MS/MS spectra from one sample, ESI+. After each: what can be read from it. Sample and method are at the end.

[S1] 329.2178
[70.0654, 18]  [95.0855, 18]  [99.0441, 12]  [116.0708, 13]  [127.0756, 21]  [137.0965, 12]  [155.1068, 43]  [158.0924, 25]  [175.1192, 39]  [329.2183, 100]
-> Likely formula C15H28N4O4 ([M+H]+, ion C15H29N4O4+). Likely class: Carboxylic acids and derivatives. Observed at 2.8 min.
Peak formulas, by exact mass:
- 329.2183 = C15H29N4O4+ (precursor)
- 175.1192 = C6H15N4O2+ (loss of C9H14O2)
- 158.0924 = C6H12N3O2+ (loss of C9H17NO2)
- 155.1068 = C9H15O2+ (loss of C6H14N4O2)
- 137.0965 = C9H13O+ (loss of C6H16N4O3)
- 127.0756 = C7H11O2+
- 116.0708 = C5H10NO2+
- 99.0441 = C5H7O2+
- 95.0855 = C7H11+
- 70.0654 = C4H8N+

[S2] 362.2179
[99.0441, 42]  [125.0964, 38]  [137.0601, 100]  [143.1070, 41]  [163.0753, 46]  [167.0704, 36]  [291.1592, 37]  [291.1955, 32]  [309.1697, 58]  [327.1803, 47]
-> Likely formula C17H28O7 ([M+NH4]+, ion C17H32NO7+). Observed at 2.9 min.
Peak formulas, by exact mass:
- 327.1803 = C17H27O6+ (loss of H2O + NH3)
- 309.1697 = C17H25O5+ (loss of 2 H2O + NH3)
- 291.1592 = C17H23O4+ (loss of H9NO3)
- 167.0704 = C9H11O3+ (loss of C8H21NO4)
- 163.0753 = C10H11O2+ (loss of C7H21NO5)
- 143.1070 = C8H15O2+
- 137.0601 = C8H9O2+
- 125.0964 = C8H13O+
- 99.0441 = C5H7O2+
Structure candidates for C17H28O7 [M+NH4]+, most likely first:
- Monic acid A, CC(=CC(=O)O)CC1OCC(CC2OC2C(C)C(C)O)C(O)C1O (0.26)
- CC(=CC(=O)O)CC1(CC2OC2C(C)C(C)O)OCCC(O)C1O (0.04)
- none of these (0.70)

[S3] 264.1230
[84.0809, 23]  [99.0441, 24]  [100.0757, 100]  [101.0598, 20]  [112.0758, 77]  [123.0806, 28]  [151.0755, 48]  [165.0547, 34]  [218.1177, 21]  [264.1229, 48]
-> Likely formula C14H17NO4 ([M+H]+, ion C14H18NO4+). Observed at 3.0 min.
Peak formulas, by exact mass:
- 264.1229 = C14H18NO4+ (precursor)
- 218.1177 = C13H16NO2+ (loss of CH2O2)
- 165.0547 = C9H9O3+ (loss of C5H9NO)
- 151.0755 = C9H11O2+ (loss of C5H7NO2)
- 123.0806 = C8H11O+ (loss of C6H7NO3)
- 112.0758 = C6H10NO+ (loss of C8H8O3)
- 101.0598 = C5H9O2+ (loss of C9H9NO2)
- 100.0757 = C5H10NO+ (loss of C9H8O3)
- 99.0441 = C5H7O2+ (loss of C9H11NO2)
- 84.0809 = C5H10N+ (loss of C9H8O4)
Structure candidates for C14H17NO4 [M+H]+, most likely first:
- CCC=CC(=O)NC(Cc1ccc(O)cc1)C(=O)O (0.08)
- CC(C)=CC(=O)NC(Cc1ccc(O)cc1)C(=O)O (0.04)
- none of these (0.88)

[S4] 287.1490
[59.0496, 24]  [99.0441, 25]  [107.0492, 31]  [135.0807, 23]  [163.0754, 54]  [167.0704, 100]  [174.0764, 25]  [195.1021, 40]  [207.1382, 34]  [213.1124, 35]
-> Likely formula C14H22O6 ([M+H]+, ion C14H23O6+). Observed at 2.6 min.
Peak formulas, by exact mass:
- 213.1124 = C11H17O4+ (loss of C3H6O2)
- 207.1382 = C13H19O2+ (loss of CH4O4)
- 195.1021 = C11H15O3+ (loss of C3H8O3)
- 167.0704 = C9H11O3+ (loss of C5H12O3)
- 135.0807 = C9H11O+ (loss of C5H12O5)
- 107.0492 = C7H7O+ (loss of C7H16O5)
- 99.0441 = C5H7O2+ (loss of C9H16O4)
- 59.0496 = C3H7O+
Structure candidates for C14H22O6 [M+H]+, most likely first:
- COc1cc(CCCO)cc(OC)c1OC(CO)CO (0.44)
- none of these (0.56)

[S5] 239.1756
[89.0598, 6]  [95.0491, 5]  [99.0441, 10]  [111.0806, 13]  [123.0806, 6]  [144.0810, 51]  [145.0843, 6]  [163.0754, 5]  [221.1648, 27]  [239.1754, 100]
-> Tentative composition C13H23N2O2+. Observed at 2.5 min.
Peak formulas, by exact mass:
- 239.1754 = C13H23N2O2+ (precursor)
- 221.1648 = C13H21N2O+ (loss of H2O)
- 144.0810 = C10H10N+ (loss of C3H13NO2)
- 123.0806 = C8H11O+ (loss of C5H12N2O)
- 111.0806 = C7H11O+ (loss of C6H12N2O)
- 99.0441 = C5H7O2+ (loss of C8H16N2)
- 95.0491 = C6H7O+ (loss of C7H16N2O)

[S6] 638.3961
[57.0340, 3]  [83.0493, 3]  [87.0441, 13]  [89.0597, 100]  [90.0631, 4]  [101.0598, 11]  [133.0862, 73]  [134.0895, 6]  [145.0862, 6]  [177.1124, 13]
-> Likely formula C27H56O15 ([M+NH4]+, ion C27H60NO15+). Likely class: Glycerolipids. Observed at 2.7 min.
Peak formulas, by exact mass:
- 177.1124 = C8H17O4+
- 145.0862 = C7H13O3+
- 133.0862 = C6H13O3+
- 101.0598 = C5H9O2+
- 89.0597 = C4H9O2+
- 87.0441 = C4H7O2+
Structure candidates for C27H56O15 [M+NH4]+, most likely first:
- OCCOCCOCCOCCOCCOCCOCCOCCOCCOCCOCCOCOCCOCCO (0.11)
- OCCOCCOCCOCCOCCOCCOCC(O)COCCOCCOCCOCCOCCOCCO (in silico) (0.10)
- none of these (0.79)

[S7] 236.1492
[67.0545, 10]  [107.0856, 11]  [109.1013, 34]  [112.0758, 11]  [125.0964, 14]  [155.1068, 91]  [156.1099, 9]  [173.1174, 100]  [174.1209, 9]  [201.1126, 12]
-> Likely formula C10H18O5 ([M+NH4]+, ion C10H22NO5+). Observed at 2.8 min.
Peak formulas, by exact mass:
- 201.1126 = C10H17O4+ (loss of H2O + NH3)
- 173.1174 = C9H17O3+ (loss of CH5NO2)
- 155.1068 = C9H15O2+ (loss of CH7NO3)
- 125.0964 = C8H13O+ (loss of C2H9NO4)
- 109.1013 = C8H13+ (loss of C2H9NO5)
- 107.0856 = C8H11+ (loss of C2H11NO5)
- 67.0545 = C5H7+ (loss of C5H15NO5)
Structure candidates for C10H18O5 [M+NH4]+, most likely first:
- 2-Hydroxydecanedioic acid, O=C(O)CCCCCCCC(O)C(=O)O (0.32)
- none of these (0.68)

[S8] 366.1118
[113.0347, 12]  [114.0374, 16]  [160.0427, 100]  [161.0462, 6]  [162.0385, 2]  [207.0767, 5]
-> Likely formula C16H19N3O5S ([M+H]+, ion C16H20N3O5S+). Likely class: Peptidomimetics. Observed at 2.4 min.
Peak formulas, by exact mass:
- 207.0767 = C10H11N2O3+ (loss of C6H9NO2S)
- 160.0427 = C6H10NO2S+
- 114.0374 = C5H8NS+
- 113.0347 = C4H5N2O2+
Structure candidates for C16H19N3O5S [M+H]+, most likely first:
- amoxicillin diketopiperazine, CC1(C)SC(C2NC(=O)C(c3ccc(O)cc3)NC2=O)NC1C(=O)O (0.18)
- none of these (0.82)

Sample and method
Species: Homo sapiens
Instrument: Q Exactive
Study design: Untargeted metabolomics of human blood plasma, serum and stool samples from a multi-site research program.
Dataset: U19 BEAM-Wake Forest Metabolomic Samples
Keywords: Serum, Plasma, Fecal
